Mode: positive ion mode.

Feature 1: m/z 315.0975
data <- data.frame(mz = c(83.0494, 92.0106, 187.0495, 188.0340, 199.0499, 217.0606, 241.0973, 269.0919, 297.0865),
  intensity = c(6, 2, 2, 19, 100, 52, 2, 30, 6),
  ann = c("C5H7O+", NA, NA, "C10H6NO3+ loss of C6H9NO2", "C11H7N2O2+ loss of C5H8O3", "C11H9N2O3+ loss of C5H6O2", NA, "C15H13N2O3+ loss of CH2O2", "C16H13N2O4+ loss of H2O"))
Result: Ion formula C16H15N2O5+; adduct and structure open. Elutes at 143 s.
Structure candidates for C16H14N2O5 [M+H]+, most likely first: CCC1C(=O)N2C(C(=O)O)=C(c3ccc4oc(=O)[nH]c4c3)CC12, p=0.32; not listed, p=0.68

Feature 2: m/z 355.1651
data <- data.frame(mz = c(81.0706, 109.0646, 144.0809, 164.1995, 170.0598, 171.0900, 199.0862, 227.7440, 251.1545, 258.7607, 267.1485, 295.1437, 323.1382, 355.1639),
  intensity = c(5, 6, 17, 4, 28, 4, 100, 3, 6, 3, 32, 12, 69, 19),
  ann = c("C6H9+", "C7H9O+", "C10H10N+", NA, "C11H8NO+ loss of C9H15NO3", NA, "C12H11N2O+ loss of C8H12O3", NA, "C17H19N2+ loss of C3H4O4", NA, "C17H19N2O+ loss of C3H4O3", "C18H19N2O2+ loss of C2H4O2", "C19H19N2O3+ loss of CH4O", "C20H23N2O4+ precursor"))
Result: Ion formula C20H23N2O4+; adduct and structure open. Elutes at 201 s.

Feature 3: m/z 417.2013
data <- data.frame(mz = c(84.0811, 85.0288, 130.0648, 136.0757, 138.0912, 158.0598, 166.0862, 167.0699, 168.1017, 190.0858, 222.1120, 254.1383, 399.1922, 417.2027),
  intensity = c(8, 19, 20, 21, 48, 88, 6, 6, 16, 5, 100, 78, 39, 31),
  ann = c("C5H10N+", "C4H5O2+", "C9H8N+", "C8H10NO+", "C8H12NO+", "C10H8NO+", "C9H12NO2+", "C9H11O3+", "C9H14NO2+", "C11H12NO2+", "C12H16NO3+ loss of C10H13NO3", "C13H20NO4+ loss of C9H9NO2", "C22H27N2O5+ loss of H2O", "C22H29N2O6+ precursor"))
Result: C22H29N2O6+; most likely C22H28N2O6 as [M+H]+. No structure assigned. Elutes at 153 s.
Structure candidates for C22H28N2O6 [M+H]+, most likely first: CCC1CN(CCC2(O)C(=O)Nc3ccccc32)C(=O)CC1C(=COC)C(=O)OC, p=0.34; not listed, p=0.66

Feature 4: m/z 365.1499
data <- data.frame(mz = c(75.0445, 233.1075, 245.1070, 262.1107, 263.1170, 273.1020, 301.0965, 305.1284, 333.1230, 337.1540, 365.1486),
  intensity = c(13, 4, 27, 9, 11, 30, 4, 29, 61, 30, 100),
  ann = c("C3H7O2+", "C16H13N2+ loss of C5H8O4", "C17H13N2+ loss of C4H8O4", "C17H14N2O+•", "C17H15N2O+ loss of C4H6O3", "C18H13N2O+ loss of C3H8O3", "C19H13N2O2+ loss of C2H8O2", "C19H17N2O2+ loss of C2H4O2", "C20H17N2O3+ loss of CH4O", "C20H21N2O3+ loss of CO", "C21H21N2O4+ precursor"))
Result: Ion formula C21H21N2O4+; adduct and structure open. Elutes at 197 s.

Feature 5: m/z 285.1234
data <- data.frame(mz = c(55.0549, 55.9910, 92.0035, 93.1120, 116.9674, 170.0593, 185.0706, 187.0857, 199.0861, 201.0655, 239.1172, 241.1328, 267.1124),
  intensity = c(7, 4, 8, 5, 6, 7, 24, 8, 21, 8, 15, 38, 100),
  ann = c("C4H7+", NA, NA, NA, NA, "C11H8NO+ loss of C5H9NO2", "C11H9N2O+ loss of C5H8O2", "C11H11N2O+ loss of C5H6O2", "C12H11N2O+ loss of C4H6O2", "C11H9N2O2+ loss of C5H8O", "C15H15N2O+ loss of CH2O2", "C15H17N2O+ loss of CO2", "C16H15N2O2+ loss of H2O"))
Result: C16H17N2O3+; most likely C16H16N2O3 as [M+H]+. No structure assigned. Elutes at 187 s.
Structure candidates for C16H16N2O3 [M+H]+, most likely first: O=C(O)c1cc2c([nH]1)-c1ccncc1OC21CCCCC1, p=0.32; not listed, p=0.68

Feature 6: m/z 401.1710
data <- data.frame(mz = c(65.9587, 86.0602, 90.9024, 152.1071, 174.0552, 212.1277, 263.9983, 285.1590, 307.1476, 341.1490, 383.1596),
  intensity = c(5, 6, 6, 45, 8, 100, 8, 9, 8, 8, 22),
  ann = c(NA, "C4H8NO+", NA, "C9H14NO+", "C10H8NO2+", "C11H18NO3+ loss of C10H7NO3", NA, "C17H21N2O2+ loss of C4H4O4", NA, "C19H21N2O4+ loss of C2H4O2", "C21H23N2O5+ loss of H2O"))
Result: Ion formula probably C21H25N2O6+. Elutes at 175 s.

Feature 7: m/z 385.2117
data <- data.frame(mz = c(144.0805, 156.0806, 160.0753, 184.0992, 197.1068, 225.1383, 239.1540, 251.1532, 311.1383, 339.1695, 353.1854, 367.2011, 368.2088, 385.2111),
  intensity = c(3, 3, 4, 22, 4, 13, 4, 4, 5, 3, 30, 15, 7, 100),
  ann = c("C10H10N+", "C11H10N+", "C10H10NO+", "C12H12N2+•", "C13H13N2+ loss of C9H16O4", "C15H17N2+ loss of C7H12O4", "C16H19N2+ loss of C6H10O4", "C17H19N2+ loss of C5H10O4", "C18H19N2O3+ loss of C4H10O", "C20H23N2O3+ loss of C2H6O", "C21H25N2O3+ loss of CH4O", "C22H27N2O3+ loss of H2O", "C22H28N2O3+•", "C22H29N2O4+ precursor"))
Result: Ion formula C22H29N2O4+; adduct and structure open. Elutes at 154 s.

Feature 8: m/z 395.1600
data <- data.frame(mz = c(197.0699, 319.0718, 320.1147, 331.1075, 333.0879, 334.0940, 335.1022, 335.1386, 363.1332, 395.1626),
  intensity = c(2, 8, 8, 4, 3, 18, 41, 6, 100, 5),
  ann = c(NA, NA, NA, NA, NA, "C19H14N2O4+•", "C19H15N2O4+ loss of C3H8O", "C20H19N2O3+ loss of C2H4O2", "C21H19N2O4+ loss of CH4O", "C22H23N2O5+ precursor"))
Result: C22H23N2O5+; most likely C22H22N2O5 as [M+H]+. No structure assigned. Elutes at 178 s.

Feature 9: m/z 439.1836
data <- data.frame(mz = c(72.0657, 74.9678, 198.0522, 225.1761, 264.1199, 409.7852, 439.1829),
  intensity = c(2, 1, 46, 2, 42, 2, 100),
  ann = c(NA, NA, "C10H9NNaO2+", NA, "C12H19NNaO4+ loss of C10H9NO2", NA, "C22H28N2NaO6+ precursor"))
Result: C22H28N2NaO6+; most likely C22H28N2O6 as [M+Na]+. No structure assigned. Another ion of the same compound would help confirm this. Elutes at 183 s.

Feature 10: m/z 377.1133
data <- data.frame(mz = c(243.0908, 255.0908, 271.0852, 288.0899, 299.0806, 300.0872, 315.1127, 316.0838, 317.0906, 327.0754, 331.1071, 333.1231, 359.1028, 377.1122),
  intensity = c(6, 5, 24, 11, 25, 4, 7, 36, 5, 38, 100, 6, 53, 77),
  ann = c("C17H11N2+ loss of C4H6O5", "C18H11N2+ loss of C3H6O5", "C18H11N2O+ loss of C3H6O4", "C18H12N2O2+•", "C19H11N2O2+ loss of C2H6O3", "C16H14NO5+ loss of C5H3N", "C20H15N2O2+ loss of CH2O3", "C19H12N2O3+•", "C19H13N2O3+ loss of C2H4O2", "C20H11N2O3+ loss of CH6O2", "C20H15N2O3+ loss of CH2O2", "C20H17N2O3+ loss of CO2", "C21H15N2O4+ loss of H2O", "C21H17N2O5+ precursor"))
Result: Ion formula C21H17N2O5+; adduct and structure open. Elutes at 180 s.
Structure candidates for C21H16N2O5 [M+H]+, most likely first: COc1cc(-c2ccc3c(c2)Nc2ccc(C(=O)O)cc2NC3=O)ccc1O, p=0.19; not listed, p=0.81

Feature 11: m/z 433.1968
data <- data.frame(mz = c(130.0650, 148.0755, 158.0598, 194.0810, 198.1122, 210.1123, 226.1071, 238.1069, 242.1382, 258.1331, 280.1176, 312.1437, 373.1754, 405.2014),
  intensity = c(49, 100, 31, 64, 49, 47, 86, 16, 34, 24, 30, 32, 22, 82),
  ann = c("C9H8N+", "C9H10NO+", "C10H8NO+", "C10H12NO3+", "C10H16NO3+", "C11H16NO3+", "C11H16NO4+", "C12H16NO4+ loss of C10H13NO3", "C12H20NO4+ loss of C10H9NO3", "C12H20NO5+ loss of C10H9NO2", "C14H18NO5+ loss of C8H11NO2", "C15H22NO6+ loss of C7H7NO", "C20H25N2O5+ loss of C2H4O2", "C21H29N2O6+ loss of CO"))
Result: C22H29N2O7+; most likely C22H28N2O7 as [M+H]+. No structure assigned. Likely class: Organooxygen compounds. Elutes at 166 s.

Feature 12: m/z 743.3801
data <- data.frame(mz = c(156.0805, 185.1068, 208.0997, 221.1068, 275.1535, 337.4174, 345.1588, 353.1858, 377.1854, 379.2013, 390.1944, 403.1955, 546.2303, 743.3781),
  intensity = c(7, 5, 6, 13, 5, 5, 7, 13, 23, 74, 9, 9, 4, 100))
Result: Unknown. Elutes at 148 s.

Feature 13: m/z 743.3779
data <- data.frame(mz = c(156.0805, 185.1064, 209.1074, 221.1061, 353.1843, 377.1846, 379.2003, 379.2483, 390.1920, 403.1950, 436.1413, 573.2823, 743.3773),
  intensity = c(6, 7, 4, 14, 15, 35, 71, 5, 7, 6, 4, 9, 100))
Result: Unassigned. Elutes at 151 s.

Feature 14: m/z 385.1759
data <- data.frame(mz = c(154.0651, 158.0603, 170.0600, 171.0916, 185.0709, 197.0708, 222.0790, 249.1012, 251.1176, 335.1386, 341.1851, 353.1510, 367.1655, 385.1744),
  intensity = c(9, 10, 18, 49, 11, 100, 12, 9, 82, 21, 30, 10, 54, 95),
  ann = c("C11H8N+", "C10H8NO+", "C11H8NO+", "C11H11N2+", "C11H9N2O+", "C12H9N2O+ loss of C9H16O4", "C14H10N2O+•", "C16H13N2O+ loss of C5H12O4", "C16H15N2O+ loss of C5H10O4", "C20H19N2O3+ loss of CH6O2", "C20H25N2O3+ loss of CO2", "C20H21N2O4+ loss of CH4O", "C21H23N2O4+ loss of H2O", "C21H25N2O5+ precursor"))
Result: Ion formula C21H25N2O5+; adduct and structure open. Elutes at 147 s.

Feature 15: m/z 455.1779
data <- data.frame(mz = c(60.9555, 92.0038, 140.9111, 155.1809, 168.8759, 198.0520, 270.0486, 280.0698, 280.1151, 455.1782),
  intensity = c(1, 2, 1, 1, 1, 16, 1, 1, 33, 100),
  ann = c(NA, NA, NA, NA, NA, "C10H9NNaO2+", NA, NA, "C12H19NNaO5+ loss of C10H9NO2", "C22H28N2NaO7+ precursor"))
Result: C22H28N2NaO7+; most likely C22H28N2O7 as [M+Na]+. No structure assigned. Another ion of the same compound would help confirm this. Elutes at 169 s.

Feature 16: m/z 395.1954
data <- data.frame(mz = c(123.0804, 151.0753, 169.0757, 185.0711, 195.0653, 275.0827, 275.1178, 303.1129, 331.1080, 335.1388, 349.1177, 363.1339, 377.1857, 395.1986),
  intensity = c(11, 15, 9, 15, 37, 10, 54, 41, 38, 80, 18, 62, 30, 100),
  ann = c("C8H11O+", "C9H11O2+", "C11H9N2+", "C11H9N2O+", "C10H11O4+", NA, "C18H15N2O+ loss of C5H12O3", NA, NA, "C20H19N2O3+ loss of C3H8O", NA, NA, "C23H25N2O3+ loss of H2O", "C23H27N2O4+ precursor"))
Result: Ion formula C23H27N2O4+; adduct and structure open. Elutes at 135 s.
Structure candidates for C23H26N2O4 [M+H]+, most likely first: Brucine, COc1cc2c(cc1OC)C13CCN4CC5=CCOC6CC(=O)N2C1C6C5CC43, p=0.13; not listed, p=0.87

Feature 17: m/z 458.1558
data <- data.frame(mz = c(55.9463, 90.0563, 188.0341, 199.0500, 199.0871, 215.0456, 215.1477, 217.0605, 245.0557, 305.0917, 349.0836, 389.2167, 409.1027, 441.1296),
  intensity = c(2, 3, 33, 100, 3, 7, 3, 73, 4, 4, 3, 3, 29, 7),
  ann = c(NA, NA, "C10H6NO3+", "C11H7N2O2+", NA, "C11H7N2O3+", NA, "C11H9N2O3+", "C12H9N2O4+", NA, NA, NA, "C21H17N2O7+ loss of CH7NO", "C22H21N2O8+ loss of NH3"))
Result: Ion formula probably C22H24N3O8+. Elutes at 197 s.

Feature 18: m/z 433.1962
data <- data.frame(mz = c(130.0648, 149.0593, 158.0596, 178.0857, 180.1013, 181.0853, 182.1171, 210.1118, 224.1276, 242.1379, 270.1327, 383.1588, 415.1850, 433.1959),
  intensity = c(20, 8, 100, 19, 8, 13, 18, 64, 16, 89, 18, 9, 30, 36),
  ann = c("C9H8N+", "C9H9O2+", "C10H8NO+", "C10H12NO2+", "C10H14NO2+", "C10H13O3+", "C10H16NO2+", "C11H16NO3+", "C12H18NO3+", "C12H20NO4+ loss of C10H9NO3", "C13H20NO5+ loss of C9H9NO2", "C21H23N2O5+ loss of CH6O2", "C22H27N2O6+ loss of H2O", "C22H29N2O7+ precursor"))
Result: C22H29N2O7+; most likely C22H28N2O7 as [M+H]+. No structure assigned. Elutes at 136 s.

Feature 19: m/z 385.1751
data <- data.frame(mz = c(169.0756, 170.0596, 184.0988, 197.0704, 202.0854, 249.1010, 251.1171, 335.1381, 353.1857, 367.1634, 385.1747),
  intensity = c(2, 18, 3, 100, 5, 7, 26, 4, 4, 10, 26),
  ann = c(NA, "C11H8NO+", NA, "C12H9N2O+ loss of C9H16O4", "C12H12NO2+ loss of C9H13NO3", "C16H13N2O+ loss of C5H12O4", "C16H15N2O+ loss of C5H10O4", "C20H19N2O3+ loss of CH6O2", NA, "C21H23N2O4+ loss of H2O", "C21H25N2O5+ precursor"))
Result: Ion formula C21H25N2O5+; adduct and structure open. Elutes at 169 s.

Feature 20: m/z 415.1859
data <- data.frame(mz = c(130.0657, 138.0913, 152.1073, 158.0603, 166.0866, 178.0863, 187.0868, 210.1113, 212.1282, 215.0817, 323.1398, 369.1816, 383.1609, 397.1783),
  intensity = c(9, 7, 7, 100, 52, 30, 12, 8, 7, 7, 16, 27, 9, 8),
  ann = c("C9H8N+", "C8H12NO+", "C9H14NO+", "C10H8NO+", "C9H12NO2+", "C10H12NO2+", "C11H11N2O+", "C11H16NO3+", "C11H18NO3+", "C12H11N2O2+", "C19H19N2O3+ loss of C3H8O3", "C21H25N2O4+ loss of CH2O2", "C21H23N2O5+ loss of CH4O", NA))
Result: C22H27N2O6+; most likely C22H26N2O6 as [M+H]+. No structure assigned. Elutes at 155 s.

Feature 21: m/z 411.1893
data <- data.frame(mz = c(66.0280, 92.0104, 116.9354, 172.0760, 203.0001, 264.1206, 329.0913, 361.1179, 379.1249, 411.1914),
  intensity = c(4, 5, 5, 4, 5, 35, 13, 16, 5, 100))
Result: No annotation. Elutes at 196 s.

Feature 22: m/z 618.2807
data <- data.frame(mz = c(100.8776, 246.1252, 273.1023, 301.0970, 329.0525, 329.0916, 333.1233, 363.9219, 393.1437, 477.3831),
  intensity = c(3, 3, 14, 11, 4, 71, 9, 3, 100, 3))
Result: Not annotated. Elutes at 168 s.

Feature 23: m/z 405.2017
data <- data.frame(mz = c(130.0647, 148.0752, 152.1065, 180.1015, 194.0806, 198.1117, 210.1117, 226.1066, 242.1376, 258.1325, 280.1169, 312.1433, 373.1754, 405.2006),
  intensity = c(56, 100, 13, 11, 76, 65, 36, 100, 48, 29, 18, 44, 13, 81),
  ann = c("C9H8N+", "C9H10NO+", "C9H14NO+", "C10H14NO2+", "C10H12NO3+", "C10H16NO3+", "C11H16NO3+ loss of C10H13NO3", "C11H16NO4+ loss of C10H13NO2", "C12H20NO4+ loss of C9H9NO2", "C12H20NO5+ loss of C9H9NO", "C14H18NO5+ loss of C7H11NO", "C15H22NO6+ loss of C6H7N", "C20H25N2O5+ loss of CH4O", "C21H29N2O6+ precursor"))
Result: C21H29N2O6+; most likely C21H28N2O6 as [M+H]+. No structure assigned. Elutes at 177 s.

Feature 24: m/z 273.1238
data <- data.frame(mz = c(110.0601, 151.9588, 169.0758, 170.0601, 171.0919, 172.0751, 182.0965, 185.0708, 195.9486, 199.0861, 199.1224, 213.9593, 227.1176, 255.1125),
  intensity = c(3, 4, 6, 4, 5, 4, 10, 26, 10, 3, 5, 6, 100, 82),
  ann = c(NA, NA, "C11H9N2+ loss of C4H8O3", "C11H8NO+ loss of C4H9NO2", "C11H11N2+ loss of C4H6O3", "C11H10NO+ loss of C4H7NO2", "C13H12N+ loss of C2H5NO3", "C11H9N2O+ loss of C4H8O2", NA, NA, "C13H15N2+ loss of C2H2O3", NA, "C14H15N2O+ loss of CH2O2", "C15H15N2O2+ loss of H2O"))
Result: C15H17N2O3+; most likely C15H16N2O3 as [M+H]+. No structure assigned. Elutes at 158 s.
Structure candidates for C15H16N2O3 [M+H]+, most likely first: O=C(O)CCC1C(=O)NCCc2c[nH]c3cccc1c23, p=0.06; 2-ethyl-3-imino-5-(1H-indol-3-yl)-4-oxopentanoic acid, CCC(C(=N)C(=O)Cc1c[nH]c2ccccc12)C(=O)O, p=0.04; 3-(1H-indol-3-yl)-2-(2-oxopyrrolidin-1-yl)propanoic acid, O=C(O)C(Cc1c[nH]c2ccccc12)N1CCCC1=O, p=0.04; O=C(O)C1CC2c3ccccc3NC2C2CCC(=O)N12, p=0.04; not listed, p=0.82

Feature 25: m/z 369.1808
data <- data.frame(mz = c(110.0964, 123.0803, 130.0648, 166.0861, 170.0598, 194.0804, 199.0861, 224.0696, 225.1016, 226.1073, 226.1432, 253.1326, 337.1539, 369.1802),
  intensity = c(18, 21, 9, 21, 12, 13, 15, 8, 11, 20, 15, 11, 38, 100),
  ann = c("C7H12N+", "C8H11O+", "C9H8N+", "C9H12NO2+", "C11H8NO+ loss of C10H17NO3", "C10H12NO3+ loss of C11H13NO", "C12H11N2O+ loss of C9H14O3", "C14H10NO2+ loss of C7H15NO2", "C14H13N2O+ loss of C7H12O3", "C11H16NO4+ loss of C10H9N", "C12H20NO3+ loss of C9H5NO", "C16H17N2O+ loss of C5H8O3", "C20H21N2O3+ loss of CH4O", "C21H25N2O4+ precursor"))
Result: C21H25N2O4+; most likely C21H24N2O4 as [M+H]+. No structure assigned. Elutes at 179 s.

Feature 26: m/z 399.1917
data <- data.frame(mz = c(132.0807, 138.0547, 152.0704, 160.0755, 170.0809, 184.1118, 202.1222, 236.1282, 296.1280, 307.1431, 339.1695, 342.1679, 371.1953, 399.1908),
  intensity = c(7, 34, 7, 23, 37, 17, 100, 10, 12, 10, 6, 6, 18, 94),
  ann = c("C9H10N+", "C7H8NO2+", "C8H10NO2+", "C10H10NO+", "C8H12NO3+", "C13H14N+", "C13H16NO+ loss of C9H11NO4", "C13H18NO3+ loss of C9H9NO2", "C18H18NO3+ loss of C4H9NO2", "C19H19N2O2+ loss of C3H8O3", "C20H23N2O3+ loss of C2H4O2", NA, "C21H27N2O4+ loss of CO", "C22H27N2O5+ precursor"))
Result: C22H27N2O5+; most likely C22H26N2O5 as [M+H]+. No structure assigned. Elutes at 175 s.

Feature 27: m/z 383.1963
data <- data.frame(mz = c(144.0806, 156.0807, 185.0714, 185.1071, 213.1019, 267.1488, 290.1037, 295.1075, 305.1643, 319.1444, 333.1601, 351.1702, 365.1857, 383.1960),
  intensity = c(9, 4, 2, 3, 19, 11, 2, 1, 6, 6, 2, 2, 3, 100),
  ann = c("C10H10N+", "C11H10N+", "C11H9N2O+ loss of C11H18O3", "C12H13N2+ loss of C10H14O4", "C13H13N2O+ loss of C9H14O3", "C17H19N2O+ loss of C5H8O3", NA, "C17H15N2O3+ loss of C5H12O", "C20H21N2O+ loss of C2H6O3", "C20H19N2O2+ loss of C2H8O2", "C21H21N2O2+ loss of CH6O2", "C21H23N2O3+ loss of CH4O", "C22H25N2O3+ loss of H2O", "C22H27N2O4+ precursor"))
Result: C22H26N2O4, [M+H]+, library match (level 2). SMILES CCC1C(=O)N2CCc3c([nH]c4ccccc34)C2CC1C(=COC)C(=O)OC. Elutes at 139 s.

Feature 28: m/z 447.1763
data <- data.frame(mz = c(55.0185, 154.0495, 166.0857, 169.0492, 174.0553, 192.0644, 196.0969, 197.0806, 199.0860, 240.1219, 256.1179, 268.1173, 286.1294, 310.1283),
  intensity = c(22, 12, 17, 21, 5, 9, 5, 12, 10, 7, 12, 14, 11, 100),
  ann = c("C3H3O+", "C7H8NO3+", "C9H12NO2+", "C8H9O4+", "C10H8NO2+", "C10H10NO3+", "C10H14NO3+", "C10H13O4+", "C12H11N2O+", "C12H18NO4+", "C12H18NO5+ loss of C10H9NO3", "C13H18NO5+ loss of C9H9NO3", "C13H20NO6+ loss of C9H7NO2", "C15H20NO6+ loss of C7H7NO2"))
Result: Ion formula C22H27N2O8+; adduct and structure open. Another ion of the same compound would help confirm this. Elutes at 184 s.

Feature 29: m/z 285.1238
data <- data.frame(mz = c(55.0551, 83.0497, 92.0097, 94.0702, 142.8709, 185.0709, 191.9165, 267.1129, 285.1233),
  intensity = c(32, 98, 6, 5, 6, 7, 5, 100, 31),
  ann = c("C4H7+", "C5H7O+", NA, NA, NA, "C11H9N2O+ loss of C5H8O2", NA, "C16H15N2O2+ loss of H2O", "C16H17N2O3+ precursor"))
Result: Ion formula C16H17N2O3+; adduct and structure open. Elutes at 156 s.

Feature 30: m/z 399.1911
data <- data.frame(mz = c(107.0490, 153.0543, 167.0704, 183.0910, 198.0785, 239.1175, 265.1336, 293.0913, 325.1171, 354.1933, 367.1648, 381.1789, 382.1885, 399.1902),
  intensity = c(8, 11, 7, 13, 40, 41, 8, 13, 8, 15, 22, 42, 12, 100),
  ann = c("C7H7O+", "C8H9O3+", "C9H11O3+", "C12H11N2+", "C12H10N2O+•", "C15H15N2O+ loss of C7H12O4", "C17H17N2O+ loss of C5H10O4", NA, "C18H17N2O4+ loss of C4H10O", "C21H26N2O3+•", "C21H23N2O4+ loss of CH4O", "C22H25N2O4+ loss of H2O", "C22H26N2O4+•", "C22H27N2O5+ precursor"))
Result: C22H27N2O5+; most likely C22H26N2O5 as [M+H]+. No structure assigned. Elutes at 143 s.

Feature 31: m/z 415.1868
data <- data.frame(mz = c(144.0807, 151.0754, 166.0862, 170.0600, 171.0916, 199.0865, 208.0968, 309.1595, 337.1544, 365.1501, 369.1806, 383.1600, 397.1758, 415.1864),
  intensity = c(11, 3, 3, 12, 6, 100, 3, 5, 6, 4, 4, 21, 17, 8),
  ann = c("C10H10N+", NA, NA, "C11H8NO+", "C11H11N2+", "C12H11N2O+", NA, "C19H21N2O2+ loss of C3H6O4", "C20H21N2O3+ loss of C2H6O3", NA, NA, "C21H23N2O5+ loss of CH4O", "C22H25N2O5+ loss of H2O", "C22H27N2O6+ precursor"))
Result: C22H27N2O6+; most likely C22H26N2O6 as [M+H]+. No structure assigned. Elutes at 194 s.
Structure candidates for C22H26N2O6 [M+H]+, most likely first: CCC(=O)C(CC1N(C=O)CCC12C(=O)Nc1ccccc12)C(=COC)C(=O)OC, p=0.17; not listed, p=0.83

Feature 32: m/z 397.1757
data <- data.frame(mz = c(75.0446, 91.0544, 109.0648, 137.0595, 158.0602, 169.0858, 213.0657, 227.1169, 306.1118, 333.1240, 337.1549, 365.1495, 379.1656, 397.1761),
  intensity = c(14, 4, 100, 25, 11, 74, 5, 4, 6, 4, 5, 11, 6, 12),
  ann = c("C3H7O2+", "C7H7+", "C7H9O+", "C8H9O2+", "C10H8NO+", "C9H13O3+", "C12H9N2O2+ loss of C10H16O3", NA, "C19H16NO3+ loss of C3H9NO2", NA, "C20H21N2O3+ loss of C2H4O2", "C21H21N2O4+ loss of CH4O", "C22H23N2O4+ loss of H2O", "C22H25N2O5+ precursor"))
Result: Ion formula C22H25N2O5+; adduct and structure open. Elutes at 166 s.

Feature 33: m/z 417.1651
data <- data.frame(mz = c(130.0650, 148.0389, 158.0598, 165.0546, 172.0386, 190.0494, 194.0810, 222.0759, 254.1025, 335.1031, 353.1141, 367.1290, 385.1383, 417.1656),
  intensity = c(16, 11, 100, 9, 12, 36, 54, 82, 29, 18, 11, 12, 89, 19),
  ann = c("C9H8N+", "C8H6NO2+", "C10H8NO+", "C9H9O3+", "C10H6NO2+", "C10H8NO3+", "C10H12NO3+", "C11H12NO4+ loss of C10H13NO3", "C12H16NO5+ loss of C9H9NO2", "C19H15N2O4+ loss of C2H10O3", "C19H17N2O5+ loss of C2H8O2", "C20H19N2O5+ loss of CH6O2", "C20H21N2O6+ loss of CH4O", "C21H25N2O7+ precursor"))
Result: C21H25N2O7+; most likely C21H24N2O7 as [M+H]+. No structure assigned. Elutes at 146 s.
Structure candidates for C21H24N2O7 [M+H]+, most likely first: COC(=O)C1=COC(CO)C2CN(CCC3(O)C(=O)Nc4ccccc43)C(=O)CC12 (in silico), p=0.10; COC(=O)C1=COC(C)C2CN(CCC3(O)C(=O)Nc4ccccc43)C(=O)C(O)C12 (in silico), p=0.03; not listed, p=0.87

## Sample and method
Mass spectrometer: LTQ Orbitrap
Sample metadata: method: positive mode, LTQ Orbitrap; run type: standard; material: pure plant-isolated natural compound
Project: MSMS-Chooser-[PF017811-01]
